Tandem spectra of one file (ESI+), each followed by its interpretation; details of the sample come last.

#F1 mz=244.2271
dominant: [244.2273 [C14H30NO2+ precursor]	57.0706 [C4H9+ loss of C10H21NO2]	198.2216 [C13H28N+ loss of CH2O2]]
intermediate: [76.0399 [C2H6NO2+ loss of C12H24]	71.0861 [C5H11+ loss of C9H19NO2]	85.1015 [C6H13+ loss of C8H17NO2]]
minor: [119.0638]
Assignment: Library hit: CCCCCCCCCCCCNCC(=O)O; C14H29NO2; [M+H]+. Chain isomers are possible. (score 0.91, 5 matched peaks). Retention time: 465 s.

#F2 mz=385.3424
dominant: [214.1801 [C12H24NO2+ loss of C10H21NO]	116.0709 [C5H10NO2+]]
intermediate: [385.3425 [C22H45N2O3+ precursor]]
minor: [102.0554 [C4H8NO2+]	84.0449 [C4H6NO+]	325.3208 [C20H41N2O+ loss of C2H4O2]	74.0608 [C3H8NO+]	57.0706	71.0862]
Assignment: C22H45N2O3+; most likely C22H44N2O3 as [M+H]+. No structure assigned. Class: Organonitrogen compounds. (p = 0.99). Retention time: 468 s.

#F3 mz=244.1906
dominant: [142.1590 [C9H20N+ loss of C4H6O3]	86.0605 [C4H8NO+ loss of C9H18O2]]
intermediate: [202.1801 [C11H24NO2+ loss of C2H2O]	226.1797 [C13H24NO2+ loss of H2O]	184.1691 [C11H22NO+ loss of C2H4O2]	212.1069]
minor: [71.0861 [C5H11+ loss of C8H15NO3]	184.1113	90.0551 [C3H8NO2+ loss of C10H18O]	114.0549 [C5H8NO2+ loss of C8H18O]	57.0706 [C4H9+ loss of C9H17NO3]	192.8068]
Assignment: C13H26NO3+; most likely C13H25NO3 as [M+H]+. No structure assigned. Class: Carboxylic acids and derivatives. (p = 0.99). Retention time: 447 s.

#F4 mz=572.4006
dominant: [59.0498 [C3H7O+]	131.0703 [C6H11O3+]]
intermediate: [117.0911 [C6H13O2+]	103.0754 [C5H11O2+]	217.9616]
minor: [74.0969	217.9359	303.3347	73.0288	57.0341	316.1100	117.0549	175.1319]
Assignment: C27H58NO11+; most likely C27H54O11 as [M+NH4]+. No structure assigned. (p = 0.95). Retention time: 462 s.
Ranked candidates for C27H54O11 [M+NH4]+: CC(O)COC(C)COC(C)COC(C)COC(C)COC(C)COC(C)COC(C)COC(C)C(=O)O (in silico) 10%; CC(O)COC(C)COC(C)COC(C)C(=O)OC(C)COC(C)COC(C)COC(C)COC(C)CO 8%; CC(O)COC(C)COC(C)COC(C)COC(C)COC(C)COC(C)COC(C)COCCC(=O)O 7%; something else 75%

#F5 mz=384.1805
dominant: [266.1538 [C18H20NO+ loss of C4H6O4]	193.1011 [C15H13+ loss of C7H13NO5]]
intermediate: [221.1323 [C17H17+ loss of C5H9NO5]	167.0853 [C13H11+]]
minor: [165.0699 [C13H9+]	100.0397 [C4H6NO2+]	179.0867 [C14H11+]	98.0603 [C5H8NO+]	249.1283 [C18H17O+ loss of C4H9NO4]	74.0971	320.1646 [C21H22NO2+ loss of CH2O2 + H2O]	101.0238 [C4H5O3+]	178.0781]
Assignment: Level 2: Sacubitrilat | C22H25NO5 | [M+H]+ | CC(CC(Cc1ccc(-c2ccccc2)cc1)NC(=O)CCC(=O)O)C(=O)O. Belongs to Benzene and substituted derivatives. Retention time: 453 s.

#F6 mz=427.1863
dominant: [234.1122 [C13H16NO3+ loss of C10H11NO3]]
intermediate: [173.0962 [C12H13O+]	161.0959 [C11H13O+]	135.0801 [C9H11O+]	56.0501 [C3H6N+]]
minor: [74.0969 [C4H12N+]	147.0802 [C10H11O+]	100.0397 [C4H6NO2+]	234.0868	145.1017 [C11H13+]	74.0236 [C2H4NO2+]	89.9187	349.4064	89.9128	424.0925	233.1129]
Assignment: Composition C23H27N2O6+; not identified further. (p = 0.92). Retention time: 453 s.

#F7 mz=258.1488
dominant: [86.0605 [C4H8NO+ loss of C12H12O]]
intermediate: [173.0961 [C12H13O+ loss of C4H7NO]	145.0648 [C10H9O+ loss of C6H11NO]	133.0645 [C9H9O+ loss of C7H11NO]]
minor: [145.1012 [C11H13+ loss of C5H7NO2]	217.1961	117.0701 [C9H9+ loss of C7H11NO2]	175.1113 [C12H15O+ loss of C4H5NO]	258.1488 [C16H20NO2+ precursor]	144.0571	110.0601]
Assignment: Composition C16H20NO2+; not identified further. (p = 0.99). Retention time: 472 s.

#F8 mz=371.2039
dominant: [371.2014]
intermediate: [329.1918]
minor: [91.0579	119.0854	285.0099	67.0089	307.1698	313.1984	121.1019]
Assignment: Unknown. Retention time: 450 s.

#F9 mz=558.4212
dominant: [59.0498 [C3H7O+]]
intermediate: [117.0910 [C6H13O2+]	57.0342 [C3H5O+]	74.0970]
minor: [175.1326 [C9H19O3+]	99.0815 [C6H11O+]	503.1588	303.1571	63.0554	220.0933	63.0429	91.0139	215.0430]
Assignment: Best structure, with high confidence: PPG (9), CC(O)COC(C)COC(C)COC(C)COC(C)COC(C)COC(C)COC(C)COC(C)CO (C27H56O10, [M+NH4]+). Class: Organooxygen compounds. (p = 0.95). Retention time: 467 s.
Ranked candidates for C27H56O10 [M+NH4]+: PPG (9), CC(O)COC(C)COC(C)COC(C)COC(C)COC(C)COC(C)COC(C)COC(C)CO 95%; something else 5%

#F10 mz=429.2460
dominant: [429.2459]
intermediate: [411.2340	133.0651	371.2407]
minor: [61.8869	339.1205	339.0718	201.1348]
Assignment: Unknown. Retention time: 464 s.

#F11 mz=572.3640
dominant: [59.0498 [C3H7O+]	131.0704 [C6H11O3+]]
intermediate: [103.0757 [C5H11O2+]]
minor: [117.0914 [C6H13O2+]	73.0292 [C3H5O2+]	117.0549 [C5H9O3+]]
Assignment: C26H54NO12+; most likely C26H50O12 as [M+NH4]+. No structure assigned. (p = 0.98). Retention time: 447 s.

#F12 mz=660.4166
dominant: [59.0498 [C3H7O+]	117.0548 [C5H9O3+]]
intermediate: [131.0703 [C6H11O3+]	73.0289 [C3H5O2+]]
minor: [223.1647	89.0598 [C4H9O2+]	103.0393 [C4H7O3+]	74.0970	303.3422	103.0760 [C5H11O2+]]
Assignment: C30H62NO14+; most likely C30H58O14 as [M+NH4]+. No structure assigned. Class: Carboxylic acids and derivatives. (p = 0.94). Retention time: 454 s.
Ranked candidates for C30H58O14 [M+NH4]+: CCOC(=O)CCOCCOCCOCCOCCOCCOCCOCCOCCOCCOCCC(=O)OC(C)(C)C 28%; CCOC(=O)CCOCCOCCOCCOCCOCCOCCOCCOCCOCCOCCOC1CCCCO1 6%; CC(C)(C)OC(=O)COCCOCCOCCOCCOCCOCCOCCOCCOCCOCC(=O)OC(C)(C)C 5%; something else 61%

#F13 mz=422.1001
dominant: [286.0265 [C15H9ClNO3+ loss of C5H12O4]]
intermediate: [318.0527 [C16H13ClNO4+ loss of C4H8O3]	258.0316 [C14H9ClNO2+ loss of C6H12O5]]
minor: [376.0582 [C18H15ClNO6+ loss of C2H6O]	74.0970 [C4H12N+]	422.1033 [C20H21ClNO7+ precursor]]
Assignment: Best structure, with high confidence: O-Des[2-aminoethyl]-O-carboxymethyl dehydroamlodipine, CCOC(=O)c1c(COCC(=O)O)nc(C)c(C(=O)OC)c1-c1ccccc1Cl (C20H20ClNO7, [M+H]+). Class: Benzene and substituted derivatives. (p = 0.95). Retention time: 473 s.
Ranked candidates for C20H20ClNO7 [M+H]+: O-Des[2-aminoethyl]-O-carboxymethyl dehydroamlodipine, CCOC(=O)c1c(COCC(=O)O)nc(C)c(C(=O)OC)c1-c1ccccc1Cl 95%; something else 5%

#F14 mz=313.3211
dominant: [172.1695 [C10H22NO+ loss of C9H19N]	142.1591 [C9H20N+ loss of C10H21NO]	313.3211 [C19H41N2O+ precursor]]
intermediate: [60.0451 [C2H6NO+]	71.0862 [C5H11+]]
minor: [57.0706 [C4H9+]	184.1696	130.1589]
Assignment: C19H41N2O+; most likely C19H40N2O as [M+H]+. No structure assigned. Class: Carboxylic acids and derivatives. (p = 0.98). Retention time: 465 s.
Ranked candidates for C19H40N2O [M+H]+: CCCCCCCCNCCC(=O)NCCCCCCCC (in silico) 10%; something else 90%

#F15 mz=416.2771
dominant: [74.0970]
intermediate: [57.0706 [C4H9+]	221.1658]
minor: [243.0991 [C8H20O6P+ loss of C10H23NO]	143.0104 [C2H8O5P+]	101.0960 [C6H13O+]	83.0861 [C6H11+]	97.1016 [C7H13+]	230.8001	381.6806	375.2208	89.9212]
Assignment: Composition C18H43NO7P+; not identified further. Class: Organic phosphoric acids and derivatives. (p = 0.99). Retention time: 446 s.

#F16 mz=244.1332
dominant: [244.1331 [C15H18NO2+ precursor]	212.1070 [C14H14NO+ loss of CH4O]]
intermediate: [142.1590	184.1120 [C13H14N+ loss of C2H4O2]	86.0606 [C4H8NO+ loss of C11H10O]	202.1798	226.1809	184.1694]
minor: [71.0861 [C5H11+ loss of C10H7NO2]	57.0705 [C4H9+ loss of C11H9NO2]	156.0811 [C11H10N+ loss of C4H8O2]	194.0965 [C14H12N+ loss of CH6O2]	212.0855	90.0555 [C3H8NO2+ loss of C12H10]	130.0651 [C9H8N+ loss of C6H10O2]	91.0130	147.9398	213.1153]
Assignment: Composition C15H18NO2+; not identified further. (p = 0.99). Retention time: 446 s.

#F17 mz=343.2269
dominant: [169.1013 [C13H13+ loss of C9H18O3]	297.2212 [C21H29O+ loss of CH2O2]	225.1638 [C17H21+ loss of C5H10O3]]
intermediate: [177.1276 [C12H17O+ loss of C10H14O2]	325.2141	241.1584 [C17H21O+ loss of C5H10O2]	223.1482 [C17H19+ loss of C5H12O3]	279.2096	183.1180 [C14H15+ loss of C8H16O3]	95.0859 [C7H11+]	218.0814	155.0853 [C12H11+ loss of C10H20O3]	143.0856 [C11H11+]	73.0654 [C4H9O+]	69.0704 [C5H9+]	215.1425 [C15H19O+ loss of C7H12O2]	201.1266	157.1011 [C12H13+ loss of C10H18O3]]
Assignment: Composition C22H31O3+; not identified further. (p = 1.00). Retention time: 452 s.

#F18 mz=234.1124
dominant: [135.0805 [C9H11O+ loss of C4H5NO2]	173.0962 [C12H13O+ loss of CH3NO2]]
intermediate: [161.0961 [C11H13O+ loss of C2H3NO2]	234.1127 [C13H16NO3+ precursor]	56.0502 [C3H6N+ loss of C10H10O3]	147.0804 [C10H11O+ loss of C3H5NO2]	74.0242 [C2H4NO2+ loss of C11H12O]	100.0397 [C4H6NO2+ loss of C9H10O]	145.1010 [C11H13+ loss of C2H3NO3]	107.0495 [C7H7O+ loss of C6H9NO2]	145.0652 [C10H9O+ loss of C3H7NO2]	117.0706 [C9H9+ loss of C4H7NO3]]
minor: [73.0288	155.0851 [C12H11+ loss of CH5NO3]	219.1839	133.0647	105.0698 [C8H9+ loss of C5H7NO3]	91.0544 [C7H7+ loss of C6H9NO3]]
Assignment: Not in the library, but it fragments like Metaxalone (Cc1cc(C)cc(OCC2CNC(=O)O2)c1) offset by +12.0000 = +C. So [M+H]+ of C13H15NO3. The link is tentative. Retention time: 453 s.

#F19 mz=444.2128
dominant: [234.1122 [C13H16NO3+]]
intermediate: [173.0960 [C12H13O+]	74.0968 [C4H12N+]	427.1858 [C23H27N2O6+ loss of NH3]]
minor: [161.0954	441.2017	138.8760]
Assignment: Composition C23H30N3O6+; not identified further. Class: Benzene and substituted derivatives. (p = 1.00). Retention time: 452 s.

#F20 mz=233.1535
dominant: [233.1537 [C15H21O2+ precursor]]
intermediate: [145.1010 [C11H13+ loss of C4H8O2]	187.1481 [C14H19+ loss of CH2O2]	159.0802 [C11H11O+ loss of C4H10O]	215.1425 [C15H19O+ loss of H2O]	149.0961 [C10H13O+ loss of C5H8O]]
minor: [131.0856 [C10H11+ loss of C5H10O2]	173.0963 [C12H13O+ loss of C3H8O]	173.1310	187.1119 [C13H15O+ loss of C2H6O]	107.0856 [C8H11+ loss of C7H10O2]	191.1425 [C13H19O+ loss of C2H2O]	119.0857 [C9H11+ loss of C6H10O2]	69.0340 [C4H5O+ loss of C11H16O]	159.1170 [C12H15+ loss of C3H6O2]	121.0652 [C8H9O+ loss of C7H12O]	83.0500 [C5H7O+ loss of C10H14O]	133.1008 [C10H13+ loss of C5H8O2]]
Assignment: Composition C15H21O2+; not identified further. (p = 1.00). Retention time: 467 s.

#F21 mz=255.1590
dominant: [195.1379 [C12H19O2+ loss of C2H4O2]]
intermediate: [109.1015 [C8H13+ loss of C6H10O4]	149.1322 [C11H17+ loss of C3H6O4]	139.0752 [C8H11O2+ loss of C6H12O2]	57.0706 [C4H9+ loss of C10H14O4]	151.1480 [C11H19+ loss of C3H4O4]	167.1431 [C11H19O+ loss of C3H4O3]	137.0960 [C9H13O+ loss of C5H10O3]]
minor: [125.0962 [C8H13O+ loss of C6H10O3]	95.0857 [C7H11+ loss of C7H12O4]	135.0800 [C9H11O+ loss of C5H12O3]	191.1423	111.0806 [C7H11O+ loss of C7H12O3]	153.0908 [C9H13O2+ loss of C5H10O2]	107.0858 [C8H11+ loss of C6H12O4]	151.1120 [C10H15O+ loss of C4H8O3]	123.1166 [C9H15+ loss of C5H8O4]	175.1475 [C13H19+ loss of CH4O4]]
Assignment: C14H23O4+; most likely C14H22O4 as [M+H]+. No structure assigned. (p = 0.91). Retention time: 463 s.

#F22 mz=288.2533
dominant: [288.2531 [C16H34NO3+ precursor]]
intermediate: [86.0969 [C5H12N+]	203.0703	60.0815 [C3H10N+]	58.0658 [C3H8N+]]
minor: [59.0738	57.0704 [C4H9+]	130.0862 [C6H12NO2+ loss of C10H22O]	71.0733	137.0595	85.1015 [C6H13+]	242.1540	100.0757 [C5H10NO+ loss of C11H24O2]]
Assignment: Composition C16H34NO3+; not identified further. (p = 1.00). Retention time: 468 s.

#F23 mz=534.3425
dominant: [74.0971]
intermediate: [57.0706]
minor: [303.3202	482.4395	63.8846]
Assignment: Not annotated. Retention time: 450 s.

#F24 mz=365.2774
dominant: [307.2717 [C17H36N2NaO+ loss of C2H2O2]	126.0527 [C4H9NNaO2+]	365.2775 [C19H38N2NaO3+ precursor]	262.2137 [C15H29NNaO+ loss of C4H9NO2]	240.2322 [C15H30NO+ loss of C4H8NNaO2]]
minor: [351.0117	95.0858	354.1915	273.1074	55.0710]
Assignment: [M+Na]+ of C19H38N2O3: Lauramidopropyl betaine, CCCCCCCCCCCC(=O)NCCC[N+](C)(C)CC(=O)[O-], or an isomer much like it. Class: Carboxylic acids and derivatives. (p = 0.94). Retention time: 462 s.
Ranked candidates for C19H38N2O3 [M+Na]+: Lauramidopropyl betaine, CCCCCCCCCCCC(=O)NCCC[N+](C)(C)CC(=O)[O-] 94%; something else 6%

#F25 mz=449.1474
dominant: [86.0605 [C4H8NO+]	286.0264 [C15H9ClNO3+ loss of C7H17NO3]]
intermediate: [318.0530 [C16H13ClNO4+ loss of C6H13NO2]]
minor: [258.0319 [C14H9ClNO2+ loss of C8H17NO4]	364.0956 [C18H19ClNO5+ loss of C4H7NO]	74.0972 [C4H12N+]	303.3420	161.0968 [C11H13O+]	428.8702	89.0604	324.9009	71.9953	94.0035	195.1179 [C15H15+]]
Assignment: C22H26ClN2O6+; most likely C22H25ClN2O6 as [M+H]+. No structure assigned. (p = 0.95). Retention time: 455 s.
Ranked candidates for C22H25ClN2O6 [M+H]+: CCOC(=O)c1c(COCCNC(C)=O)nc(C)c(C(=O)OC)c1-c1ccccc1Cl (in silico) 20%; something else 80%

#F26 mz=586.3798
dominant: [59.0498 [C3H7O+]	131.0704 [C6H11O3+]]
intermediate: [87.0445 [C4H7O2+]	103.0758 [C5H11O2+]]
minor: [117.0909 [C6H13O2+]	57.0341]
Assignment: C27H56NO12+; most likely C27H52O12 as [M+NH4]+. No structure assigned. (p = 0.95). Retention time: 469 s.

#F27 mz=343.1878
dominant: [57.0706 [C4H9+]]
intermediate: [98.9846 [H4O4P+]	55.0549 [C4H7+]	101.0964 [C6H13O+]	143.0104 [C2H8O5P+]	83.0861 [C6H11+]	125.0002 [C2H6O4P+]]
minor: [243.0995 [C8H20O6P+ loss of C6H12O]	219.8889	59.0498 [C3H7O+]	199.0729 [C6H16O5P+ loss of C8H16O2]	311.1967	89.0601 [C4H9O2+]	325.1430]
Assignment: C14H32O7P+; most likely C14H31O7P as [M+H]+. No structure assigned. Class: Organic phosphoric acids and derivatives. (p = 0.95). Retention time: 445 s.
Ranked candidates for C14H31O7P [M+H]+: bis(2-butoxyethyl) 2-hydroxyethyl phosphate, CCCCOCCOP(=O)(OCCO)OCCOCCCC 30%; CCCCOCCOCCOP(=O)(O)OCCOCCCC (in silico) 11%; something else 59%

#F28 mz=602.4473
dominant: [59.0498 [C3H7O+]]
intermediate: [117.0912 [C6H13O2+]]
minor: [103.0755 [C5H11O2+]	175.1331 [C9H19O3+]	57.0341 [C3H5O+]]
Assignment: C29H64NO11+; most likely C29H60O11 as [M+NH4]+. No structure assigned. Class: Organooxygen compounds. (p = 0.93). Retention time: 458 s.
Ranked candidates for C29H60O11 [M+NH4]+: CC(O)COC(C)COC(C)COC(C)COC(C)COC(C)COC(C)COC(C)COC(C)COCCO (in silico) 13%; CC(CO)OCC(C)OCC(C)OCC(C)OCC(C)OCC(C)OCC(C)OCC(C)OCC(C)OCCO (in silico) 9%; CCOCC(O)COC(C)COC(C)COC(C)COC(C)COC(C)COC(C)COC(C)COC(C)CO 4%; something else 74%

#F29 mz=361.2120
dominant: [86.0605 [C4H8NO+]	128.0708 [C6H10NO2+]]
intermediate: [57.0706 [C4H9+]	135.0443 [C8H7O2+]	195.1128 [C10H15N2O2+ loss of C10H14O2]	110.0607 [C6H8NO+]	191.1064 [C12H15O2+ loss of C8H14N2O2]	220.0961 [C12H14NO3+ loss of C8H15NO]	219.1334 [C9H19N2O4+ loss of C11H10]	153.0547 [C8H9O3+]	127.0627]
minor: [219.1079	303.3336	149.0959 [C10H13O+]	107.0860 [C8H11+]	122.0193	95.0859 [C7H11+]	305.1509 [C16H21N2O4+ loss of C4H8]]
Assignment: Composition C20H29N2O4+; not identified further. (p = 0.96). Retention time: 454 s.

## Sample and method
Source given for the study: environmental samples
Mass spectrometer: Q Exactive HF
Preparation in this study: Solid phase extraction of river water on C18, HLB or PPL cartridges; analysis by LC-MS/MS on a Q Exactive HF.
Extract: HLB solid phase extraction
Material: river water dissolved organic matter
Project: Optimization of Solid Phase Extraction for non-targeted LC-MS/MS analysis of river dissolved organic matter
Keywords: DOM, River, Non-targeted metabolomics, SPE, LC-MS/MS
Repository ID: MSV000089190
